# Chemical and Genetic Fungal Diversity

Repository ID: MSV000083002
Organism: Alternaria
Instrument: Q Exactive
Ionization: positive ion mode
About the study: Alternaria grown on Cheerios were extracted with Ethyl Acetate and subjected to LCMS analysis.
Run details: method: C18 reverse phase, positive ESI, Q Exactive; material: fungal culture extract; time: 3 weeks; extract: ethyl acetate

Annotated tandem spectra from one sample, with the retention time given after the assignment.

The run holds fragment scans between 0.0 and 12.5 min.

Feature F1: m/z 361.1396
(170.0602 131) <C11H8NO+ (loss of C7H13NO5)>
(178.0860 109) <C10H12NO2+ (loss of C8H9NO4)>
(255.1129 350) <C15H15N2O2+ (loss of C3H6O4)>
(273.1235 999) <C15H17N2O3+ (loss of C3H4O3)>
(283.1077 366) <C16H15N2O3+ (loss of C2H6O3)>
(301.1184 542) <C16H17N2O4+ (loss of C2H4O2)>
(315.1345 122) <C17H19N2O4+ (loss of CH2O2)>
(333.1445 230) <C17H21N2O5+ (loss of CO)>
(343.1284 147) <C18H19N2O5+ (loss of H2O)>
(361.1386 673) <C18H21N2O6+ (precursor)>
-> Ion C18H21N2O6+, likely [M+H]+ of C18H20N2O6; structure open. Confidence 0.96. Elutes at 184 s.
Candidates for C18H20N2O6 [M+H]+, with the chance of each: CC1=C(CCC(=O)O)C(=Cc2[nH]c(C=O)c(C)c2CCC(=O)O)NC1=O (in silico) 0.09; Cc1c(-c2[nH]c(C=O)c(CCC(=O)O)c2C)[nH]c(C=O)c1CCC(=O)O (in silico) 0.03; Cc1c(C=O)[nH]c(-c2[nH]c(C=O)c(C)c2CCC(=O)O)c1CCC(=O)O (in silico) 0.03; something else 0.85

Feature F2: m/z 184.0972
(81.0699 132) <C6H9+ (loss of C3H5NO3)>
(84.9597 150)
(121.1012 142)
(123.0441 96) <C7H7O2+ (loss of C2H7NO)>
(125.0598 321) <C7H9O2+ (loss of C2H5NO)>
(139.0754 424) <C8H11O2+ (loss of CH3NO)>
(166.0497 98)
(166.0855 102) <C9H12NO2+ (loss of H2O)>
(167.0703 257) <C9H11O3+ (loss of NH3)>
(184.0963 999) <C9H14NO3+ (precursor)>
-> Ion C9H14NO3+, likely [M+H]+ of C9H13NO3; structure open. Confidence 0.91. Elutes at 132 s.
Candidates for C9H13NO3 [M+H]+, with the chance of each: 3-Aipta, CC(=O)C1=C(O)C(C(C)C)NC1=O 0.20; something else 0.80

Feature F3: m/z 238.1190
(122.0601 75) <C7H8NO+ (loss of C4H8N2O2)>
(153.0911 50) <C9H13O2+ (loss of C2H3N3O)>
(164.1071 220) <C10H14NO+ (loss of CH2N2O2)>
(192.1007 48)
(192.1137 89) <C10H14N3O+ (loss of CH2O2)>
(198.1126 588) <C10H16NO3+ (loss of CN2)>
(210.1128 63)
(220.1082 999) <C11H14N3O2+ (loss of H2O)>
(221.1117 55)
(238.1194 588) <C11H16N3O3+ (precursor)>
-> Ion formula probably C11H16N3O3+. Confidence 0.51. Elutes at 149 s.

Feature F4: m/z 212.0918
(57.0702 299) <C4H9+ (loss of C6H5NO4)>
(70.0652 46) <C4H8N+ (loss of C6H6O4)>
(85.0648 49) <C5H9O+ (loss of C5H5NO3)>
(151.0729 99)
(152.0705 52) <C8H10NO2+ (loss of C2H4O2)>
(170.0812 999) <C8H12NO3+ (loss of C2H2O)>
(171.0849 46)
(194.0273 49)
(194.0812 67) <C10H12NO3+ (loss of H2O)>
(212.0923 92) <C10H14NO4+ (precursor)>
-> Ion formula C10H14NO4+; adduct and structure open. Confidence 0.99. Elutes at 142 s.

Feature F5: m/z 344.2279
(87.0441 32)
(89.0597 999) <C4H9O2+>
(107.0703 33)
(109.1010 38)
(133.0860 663)
(177.1123 174) <C8H17O4+ (loss of C6H17NO4)>
(283.1749 34)
(308.1141 35)
(327.2014 447) <C14H31O8+ (loss of NH3)>
(328.2048 36)
-> Best structure, with high confidence: heptaethylene glycol, OCCOCCOCCOCCOCCOCCOCCO (C14H30O8, [M+NH4]+). Confidence 0.96. Elutes at 140 s.
Candidates for C14H30O8 [M+NH4]+, with the chance of each: heptaethylene glycol, OCCOCCOCCOCCOCCOCCOCCO 0.96; something else 0.04

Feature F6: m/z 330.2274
(76.0757 98) <C3H10NO+>
(81.0699 65) <C6H9+>
(84.0808 43) <C5H10N+>
(115.0390 49) <C5H7O3+>
(116.1070 999) <C6H14NO+>
(117.1104 37)
(123.1168 269)
(142.1227 43) <C8H16NO+ (loss of C9H16O4)>
(330.2273 618) <C17H32NO5+ (precursor)>
-> Ion C17H32NO5+, likely [M+H]+ of C17H31NO5; structure open. Class: Fatty Acyls. Confidence 0.97. Elutes at 160 s.
Candidates for C17H31NO5 [M+H]+, with the chance of each: COCCN1C(C)(C)CC(OC(=O)CCCC(=O)O)CC1(C)C (in silico) 0.09; COCCN1C(C)(C)CC(OC(=O)CCC(=O)OC)CC1(C)C (in silico) 0.06; something else 0.85

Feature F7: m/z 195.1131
(113.9638 44)
(123.0917 167) <C7H11N2+ (loss of C3H4O2)>
(149.1074 712) <C9H13N2+ (loss of CH2O2)>
(150.1109 37)
(163.0728 32)
(165.0884 164)
(177.1024 488) <C10H13N2O+ (loss of H2O)>
(178.0862 83) <C10H12NO2+ (loss of NH3)>
(178.1053 29)
(195.1130 999) <C10H15N2O2+ (precursor)>
-> Ion formula C10H15N2O2+; adduct and structure open. Confidence 0.99. Elutes at 152 s.
Candidates for C10H14N2O2 [M+H]+, with the chance of each: 3-ethyl-4-(1H-imidazol-5-ylmethyl)oxolan-2-one, CCC1C(=O)OCC1Cc1cnc[nH]1 0.11; Laccarin, CC(O)=C1C(O)=NC2C1=NCCC2C 0.07; 3-(4,5,6,7-tetrahydro-1H-benzimidazol-2-yl)propanoic acid, O=C(O)CCc1nc2c([nH]1)CCCC2 0.04; something else 0.78

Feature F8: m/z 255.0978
(95.0492 43) <C6H7O+ (loss of C5H8N2O4)>
(176.0707 999) <C10H10NO2+ (loss of CH5NO3)>
(177.0740 63)
(194.0814 152) <C10H12NO3+ (loss of CH3NO2)>
(202.0500 433) <C11H8NO3+ (loss of 2 H2O + NH3)>
(203.0533 29)
(220.0605 112) <C11H10NO4+ (loss of H2O + NH3)>
(231.0541 49)
(237.0931 26)
(238.0713 184) <C11H12NO5+ (loss of NH3)>
-> Ion formula C11H15N2O5+; adduct and structure open. Confidence 1.00. Elutes at 166 s.

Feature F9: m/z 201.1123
(79.0543 267) <C6H7+ (loss of C4H10O4)>
(93.0700 272) <C7H9+ (loss of C3H8O4)>
(109.1013 234) <C8H13+ (loss of C2H4O4)>
(119.0856 279) <C9H11+ (loss of CH6O4)>
(137.0962 400) <C9H13O+ (loss of CH2O2 + H2O)>
(147.0804 241) <C10H11O+ (loss of 3 H2O)>
(157.0577 359)
(165.0911 999) <C10H13O2+ (loss of 2 H2O)>
(183.1024 673) <C10H15O3+ (loss of H2O)>
(201.1113 477) <C10H17O4+ (precursor)>
-> Ion formula C10H17O4+; adduct and structure open. Confidence 0.95. Elutes at 129 s.

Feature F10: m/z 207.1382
(69.0700 250) <C5H9+ (loss of C8H10O2)>
(79.0543 999) <C6H7+ (loss of C7H12O2)>
(81.0700 228) <C6H9+ (loss of C7H10O2)>
(84.9598 680)
(93.0700 198) <C7H9+ (loss of C6H10O2)>
(97.0649 330) <C6H9O+ (loss of C7H10O)>
(105.0700 209) <C8H9+ (loss of C5H10O2)>
(107.0492 316) <C7H7O+ (loss of C6H12O)>
(143.9969 414)
(207.1377 239) <C13H19O2+ (precursor)>
-> Ion formula C13H19O2+; adduct and structure open. May be an in-source fragment. Confidence 0.99. Elutes at 151 s.

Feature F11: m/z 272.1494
(86.0601 89)
(131.0493 420) <C9H7O+ (loss of C4H15NO4)>
(163.0728 147)
(165.0885 122)
(173.0963 522) <C12H13O+ (loss of CH9NO4)>
(177.0548 85) <C10H9O3+ (loss of C3H13NO2)>
(219.1017 999) <C13H15O3+ (loss of 2 H2O + NH3)>
(220.1050 91)
(226.1076 206) <C11H16NO4+ (loss of C2H6O)>
(244.1182 237) <C11H18NO5+ (loss of C2H4)>
-> Ion formula C13H22NO5+; adduct and structure open. Confidence 0.93. Elutes at 179 s.

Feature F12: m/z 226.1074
(97.0649 80) <C6H9O+ (loss of C5H7NO3)>
(123.0441 77) <C7H7O2+ (loss of C4H9NO2)>
(150.0914 999) <C9H12NO+ (loss of C2H4O3)>
(163.0728 96)
(165.0887 88)
(168.1019 91) <C9H14NO2+ (loss of C2H2O2)>
(180.1019 91) <C10H14NO2+ (loss of CH2O2)>
(184.0968 96) <C9H14NO3+ (loss of C2H2O)>
(208.0968 112) <C11H14NO3+ (loss of H2O)>
(226.1075 141) <C11H16NO4+ (precursor)>
-> Ion C11H16NO4+, likely [M+H]+ of C11H15NO4; structure open. Confidence 0.97. Elutes at 185 s.

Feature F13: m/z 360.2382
(76.0758 105) <C3H10NO+>
(81.0699 67) <C6H9+>
(84.0808 55) <C5H10N+>
(116.1071 999) <C6H14NO+>
(117.1107 33)
(123.1169 234)
(142.1228 34)
(145.0499 55) <C6H9O4+>
(216.1232 107) <C10H18NO4+ (loss of C8H16O2)>
(360.2382 689) <C18H34NO6+ (precursor)>
-> Ion formula C18H34NO6+; adduct and structure open. Confidence 0.97. Elutes at 136 s.

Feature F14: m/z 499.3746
(84.0809 68) <C5H10N+>
(102.0911 49) <C5H12NO+>
(116.1070 999) <C6H14NO+>
(123.1169 105)
(142.1228 58) <C8H16NO+>
(184.1698 294) <C11H22NO+>
(202.1073 79) <C9H16NO4+>
(302.1953 77) <C15H28NO5+ (loss of C12H23NO)>
(399.2849 88) <C21H39N2O5+ (loss of C6H12O)>
(499.3741 612) <C27H51N2O6+ (precursor)>
-> Ion C27H51N2O6+, likely [M+H]+ of C27H50N2O6; structure open. Confidence 0.94. Elutes at 125 s.

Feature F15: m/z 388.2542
(87.0441 35)
(89.0597 999) <C4H9O2+>
(90.0631 28)
(107.0703 28)
(133.0860 650)
(177.1122 222) <C8H17O4+>
(283.1748 32)
(327.2013 29)
(371.2274 347) <C16H35O9+ (loss of NH3)>
(372.2309 38)
-> Best structure, with high confidence: Octaethylene glycol, OCCOCCOCCOCCOCCOCCOCCOCCO (C16H34O9, [M+NH4]+). Class: Organooxygen compounds. Confidence 0.91. Elutes at 159 s.
Candidates for C16H34O9 [M+NH4]+, with the chance of each: Octaethylene glycol, OCCOCCOCCOCCOCCOCCOCCOCCO 0.91; something else 0.09

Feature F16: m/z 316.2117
(62.0603 60) <C2H8NO+>
(81.0700 48) <C6H9+>
(84.0808 27)
(102.0914 999) <C5H12NO+>
(103.0947 28)
(115.0390 37)
(123.1169 231)
(128.1071 38)
(216.1228 24)
(316.2117 691) <C16H30NO5+ (precursor)>
-> Ion C16H30NO5+, likely [M+H]+ of C16H29NO5; structure open. Class: Fatty Acyls. Confidence 0.91. Elutes at 139 s.
Candidates for C16H29NO5 [M+H]+, with the chance of each: COC(=O)CCC(=O)OCCN1C(C)(C)CC(O)CC1(C)C 0.11; CC1(C)CC(OC(=O)CCCC(=O)O)CC(C)(C)N1CCO (in silico) 0.03; COC(=O)CCC(=O)OC1CC(C)(C)N(CCO)C(C)(C)C1 (in silico) 0.03; something else 0.83

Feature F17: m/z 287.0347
(113.0598 498) <C6H9O2+ (loss of C6H4Cl2N2)>
(118.0652 617) <C8H8N+ (loss of C4H5Cl2NO2)>
(130.0652 124) <C9H8N+ (loss of C3H5Cl2NO2)>
(177.1023 117) <C10H13N2O+ (loss of C2Cl2O)>
(191.0372 117) <C10H8ClN2+ (loss of C2H5ClO2)>
(227.0141 113) <C10H9Cl2N2+ (loss of C2H4O2)>
(242.0925 112)
(245.0244 413) <C10H11Cl2N2O+ (loss of C2H2O)>
(269.0245 184) <C12H11Cl2N2O+ (loss of H2O)>
(287.0349 999) <C12H13Cl2N2O2+ (precursor)>
-> Ion formula probably C12H13Cl2N2O2+. Confidence 0.82. Elutes at 93 s.

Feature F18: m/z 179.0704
(95.0492 405) <C6H7O+ (loss of C4H4O2)>
(105.0700 275) <C8H9+ (loss of C2H2O3)>
(119.0492 309) <C8H7O+ (loss of C2H4O2)>
(120.0446 260)
(121.0648 121) <C8H9O+ (loss of C2H2O2)>
(133.0649 402) <C9H9O+ (loss of CH2O2)>
(135.0442 126) <C8H7O2+ (loss of C2H4O)>
(160.0757 119)
(161.0598 747) <C10H9O2+ (loss of H2O)>
(179.0703 999) <C10H11O3+ (precursor)>
-> Ion C10H11O3+, likely [M+H]+ of C10H10O3; structure open. Confidence 0.88. Elutes at 95 s.

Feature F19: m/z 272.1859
(58.0654 728) <C3H8N+>
(81.0699 56) <C6H9+ (loss of C8H17NO4)>
(84.0808 57) <C5H10N+ (loss of C9H16O4)>
(115.0390 37) <C5H7O3+ (loss of C9H19NO)>
(123.1169 207)
(140.1434 74) <C9H18N+ (loss of C5H8O4)>
(165.0884 48)
(203.0590 38)
(221.0695 25)
(272.1857 999) <C14H26NO4+ (precursor)>
-> Ion C14H26NO4+, likely [M+H]+ of C14H25NO4; structure open. Class: Fatty Acyls. Confidence 0.96. Elutes at 144 s.
Candidates for C14H25NO4 [M+H]+, with the chance of each: COC(=O)CCC(=O)OC1CC(C)(C)NC(C)(C)C1 0.25; CC1(C)CC(OC(=O)CCCC(=O)O)CC(C)(C)N1 0.23; CC(CC(=O)OC1CC(C)(C)NC(C)(C)C1)C(=O)O 0.04; something else 0.48

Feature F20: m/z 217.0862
(131.0492 752) <C9H7O+ (loss of C4H6O2)>
(131.0854 39)
(132.0525 38)
(145.1013 49) <C11H13+ (loss of C2O3)>
(155.0855 32)
(159.0803 27)
(173.0962 999) <C12H13O+ (loss of CO2)>
(174.0999 70)
(177.0546 78) <C10H9O3+ (loss of C3H4)>
(201.0912 29)
-> Ion formula C13H13O3+; adduct and structure open. Confidence 1.00. Elutes at 179 s.

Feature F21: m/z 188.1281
(57.0702 731) <C4H9+ (loss of C5H9NO3)>
(81.0699 629) <C6H9+ (loss of C3H9NO3)>
(86.0601 768)
(97.1013 716) <C7H13+ (loss of C2H5NO3)>
(123.0805 702) <C8H11O+ (loss of CH7NO2)>
(125.0962 999) <C8H13O+ (loss of CH5NO2)>
(153.0910 803) <C9H13O2+ (loss of H2O + NH3)>
(170.1175 609) <C9H16NO2+ (loss of H2O)>
(171.1019 568) <C9H15O3+ (loss of NH3)>
(188.1285 806) <C9H18NO3+ (precursor)>
-> Ion formula C9H18NO3+; adduct and structure open. Confidence 1.00. Elutes at 125 s.

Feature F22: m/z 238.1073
(121.0648 75) <C8H9O+ (loss of C4H7NO3)>
(139.0391 37)
(150.0914 135) <C9H12NO+ (loss of C3H4O3)>
(153.0911 85) <C9H13O2+ (loss of C3H3NO2)>
(181.0860 51) <C10H13O3+ (loss of C2H3NO)>
(192.1019 106) <C11H14NO2+ (loss of CH2O2)>
(196.0967 42) <C10H14NO3+ (loss of C2H2O)>
(197.0809 45) <C10H13O4+ (loss of C2H3N)>
(198.1126 999)
(220.0966 37)
-> Ion C12H16NO4+, likely [M+H]+ of C12H15NO4; structure open. Class: Carboxylic acids and derivatives. Confidence 0.98. Elutes at 113 s.

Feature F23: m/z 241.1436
(117.0700 619) <C9H9+ (loss of C4H12O4)>
(125.0346 319)
(135.0806 392) <C9H11O+ (loss of C4H10O3)>
(137.0963 443) <C9H13O+ (loss of C4H8O3)>
(149.1326 315) <C11H17+ (loss of C2H4O4)>
(177.1275 999) <C12H17O+ (loss of CH2O2 + H2O)>
(195.1017 333) <C11H15O3+ (loss of C2H6O)>
(199.1162 570)
(205.1219 328) <C13H17O2+ (loss of 2 H2O)>
(223.1322 352) <C13H19O3+ (loss of H2O)>
-> Ion C13H21O4+, likely [M+H]+ of C13H20O4; structure open. Confidence 0.93. Elutes at 163 s.

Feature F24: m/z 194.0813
(81.0699 392) <C6H9+ (loss of C4H3NO3)>
(109.0648 388) <C7H9O+ (loss of C3H3NO2)>
(113.9637 418)
(131.9743 311)
(137.0598 999) <C8H9O2+ (loss of C2H3NO)>
(150.0914 285) <C9H12NO+ (loss of CO2)>
(151.0755 195) <C9H11O2+ (loss of HNCO)>
(154.0862 385)
(178.0863 951)
(179.0702 259)
-> Ion formula C10H12NO3+; adduct and structure open. Confidence 0.96. Elutes at 128 s.

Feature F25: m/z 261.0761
(151.0729 70)
(177.0911 194) <C11H13O2+ (loss of C3O3)>
(187.0754 50) <C12H11O2+ (loss of C2H2O3)>
(205.0860 179) <C12H13O3+ (loss of C2O2)>
(215.0704 43) <C13H11O3+ (loss of CH2O2)>
(217.0859 76) <C13H13O3+ (loss of CO2)>
(219.0651 65) <C12H11O4+ (loss of C2H2O)>
(233.0809 48) <C13H13O4+ (loss of CO)>
(243.0649 57) <C14H11O4+ (loss of H2O)>
(261.0759 999) <C14H13O5+ (precursor)>
-> Best formula C14H12O5 as [M+H]+; not identified further. Elutes at 142 s.

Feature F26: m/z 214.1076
(57.0702 105) <C4H9+ (loss of C6H7NO4)>
(81.0700 27)
(85.0648 68) <C5H9O+ (loss of C5H7NO3)>
(86.0965 90) <C5H12N+ (loss of C5H4O4)>
(149.9405 51)
(151.0731 40)
(154.0862 27)
(172.0969 999) <C8H14NO3+ (loss of C2H2O)>
(173.1004 44)
(214.1076 250) <C10H16NO4+ (precursor)>
-> Ion formula C10H16NO4+; adduct and structure open. Confidence 1.00. Elutes at 134 s.

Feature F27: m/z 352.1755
(81.0336 225) <C5H5O+>
(95.0492 251) <C6H7O+>
(121.0649 999) <C8H9O+>
(123.0441 202) <C7H7O2+>
(138.0914 179) <C8H12NO+>
(164.0705 99) <C9H10NO2+ (loss of C9H16O4)>
(249.1072 131)
(260.1282 193) <C15H18NO3+ (loss of C3H8O3)>
(334.1650 135) <C18H24NO5+ (loss of H2O)>
(352.1756 104) <C18H26NO6+ (precursor)>
-> Ion C18H26NO6+, likely [M+H]+ of C18H25NO6; structure open. Confidence 0.92. Elutes at 144 s.
Candidates for C18H25NO6 [M+H]+, with the chance of each: CC(O)C(O)C(O)C(O)C=CC=CC(=O)NCCc1ccc(O)cc1 (in silico) 0.21; something else 0.79

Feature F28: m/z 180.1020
(55.0546 49) <C4H7+ (loss of C6H7NO2)>
(80.0495 250) <C5H6N+ (loss of C5H8O2)>
(83.0491 36) <C5H7O+ (loss of C5H7NO)>
(94.0652 26) <C6H8N+ (loss of C4H6O2)>
(101.0598 124) <C5H9O2+ (loss of C5H5N)>
(120.0808 20) <C8H10N+ (loss of C2H4O2)>
(134.0965 20) <C9H12N+ (loss of CH2O2)>
(150.0914 190) <C9H12NO+ (loss of CH2O)>
(152.1070 126) <C9H14NO+ (loss of CO)>
(180.1019 999) <C10H14NO2+ (precursor)>
-> Ion formula C10H14NO2+; adduct and structure open. Confidence 0.99. Elutes at 162 s.

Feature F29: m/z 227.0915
(83.0128 444) <C4H3O2+ (loss of C7H12O3)>
(125.0234 192) <C6H5O3+ (loss of C5H10O2)>
(153.0546 404) <C8H9O3+ (loss of C3H6O2)>
(165.0547 378) <C9H9O3+ (loss of C2H6O2)>
(167.0703 361) <C9H11O3+ (loss of C2H4O2)>
(167.1067 210)
(183.0653 484) <C9H11O4+ (loss of C2H4O)>
(191.0703 177) <C11H11O3+ (loss of 2 H2O)>
(209.0811 178) <C11H13O4+ (loss of H2O)>
(227.0916 999) <C11H15O5+ (precursor)>
-> Ion C11H15O5+, likely [M+H]+ of C11H14O5; structure open. Confidence 0.95. Elutes at 130 s.

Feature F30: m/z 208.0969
(55.0546 154) <C4H7+ (loss of C7H7NO3)>
(79.0542 145) <C6H7+ (loss of C5H7NO3)>
(101.0597 321) <C5H9O2+ (loss of C6H5NO)>
(105.0335 999) <C7H5O+ (loss of C4H9NO2)>
(108.0443 498) <C6H6NO+ (loss of C5H8O2)>
(120.0808 193) <C8H10N+ (loss of C3H4O3)>
(122.0600 169) <C7H8NO+ (loss of C4H6O2)>
(162.0912 117) <C10H12NO+ (loss of CH2O2)>
(180.1019 322) <C10H14NO2+ (loss of CO)>
(208.0966 236) <C11H14NO3+ (precursor)>
-> Ion formula C11H14NO3+; adduct and structure open. Confidence 0.97. Elutes at 159 s.

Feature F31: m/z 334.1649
(81.0335 169) <C5H5O+>
(83.0492 145) <C5H7O+>
(95.0492 260) <C6H7O+>
(109.0649 222) <C7H9O+>
(121.0648 999) <C8H9O+>
(136.0619 180)
(138.0914 153) <C8H12NO+ (loss of C10H12O4)>
(151.0753 196) <C9H11O2+ (loss of C9H13NO3)>
(293.0581 191)
(334.1600 404)
-> Ion C18H24NO5+, likely [M+H]+ of C18H23NO5; structure open. Confidence 0.96. Elutes at 184 s.

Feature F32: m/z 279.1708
(58.0655 72) <C3H8N+>
(81.0700 47) <C6H9+ (loss of C9H14N2O3)>
(86.0965 148) <C5H12N+ (loss of C10H11NO3)>
(120.0809 999) <C8H10N+ (loss of C7H13NO3)>
(121.0843 50)
(123.1169 60)
(171.1255 109)
(202.1075 40)
(249.1071 41)
(279.1710 92) <C15H23N2O3+ (precursor)>
-> Ion C15H23N2O3+, likely [M+H]+ of C15H22N2O3; structure open. Confidence 0.99. Elutes at 175 s.

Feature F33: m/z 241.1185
(162.0914 53) <C10H12NO+ (loss of CH5NO3)>
(164.0706 46) <C9H10NO2+ (loss of C2H7NO2)>
(188.0708 317) <C11H10NO2+ (loss of 2 H2O + NH3)>
(194.1177 41)
(199.1161 111)
(206.0814 999) <C11H12NO3+ (loss of H2O + NH3)>
(207.0847 55)
(222.1126 178)
(223.1157 35)
(224.0920 270) <C11H14NO4+ (loss of NH3)>
-> Ion C11H17N2O4+, likely [M+NH4]+ of C11H13NO4; structure open. Confidence 0.96. Elutes at 168 s.

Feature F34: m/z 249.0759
(106.0863 352)
(125.0233 433) <C6H5O3+ (loss of C7H8O2)>
(147.0441 178) <C9H7O2+ (loss of C4H6O3)>
(165.0546 126) <C9H9O3+ (loss of C4H4O2)>
(175.0391 113) <C10H7O3+ (loss of C3H6O2)>
(175.0753 167) <C11H11O2+ (loss of C2H2O3)>
(203.0703 999) <C12H11O3+ (loss of CH2O2)>
(231.0650 439) <C13H11O4+ (loss of H2O)>
(231.1136 101)
(249.0750 129) <C13H13O5+ (precursor)>
-> Ion C13H13O5+, likely [M+H]+ of C13H12O5; structure open. Confidence 0.94. Elutes at 159 s.

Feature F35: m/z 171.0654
(72.0445 97)
(83.0855 93) <C6H11+ (loss of C2O4)>
(89.0710 189)
(97.0649 145) <C6H9O+ (loss of C2H2O3)>
(111.0442 118) <C6H7O2+ (loss of C2H4O2)>
(112.0521 100)
(125.0598 999) <C7H9O2+ (loss of CH2O2)>
(148.9771 224)
(153.0547 160) <C8H9O3+ (loss of H2O)>
(171.0654 342) <C8H11O4+ (precursor)>
-> Ion C8H11O4+, likely [M+H]+ of C8H10O4; structure open. Confidence 0.98. Elutes at 140 s.
Candidates for C8H10O4 [M+H]+, with the chance of each: Penicillic acid, C=C(C)C(=O)C(=CC(=O)O)OC 0.15; 5-hydroxy-4-methoxy-5-prop-1-en-2-ylfuran-2-one, C=C(C)C1(O)OC(=O)C=C1OC 0.06; something else 0.79
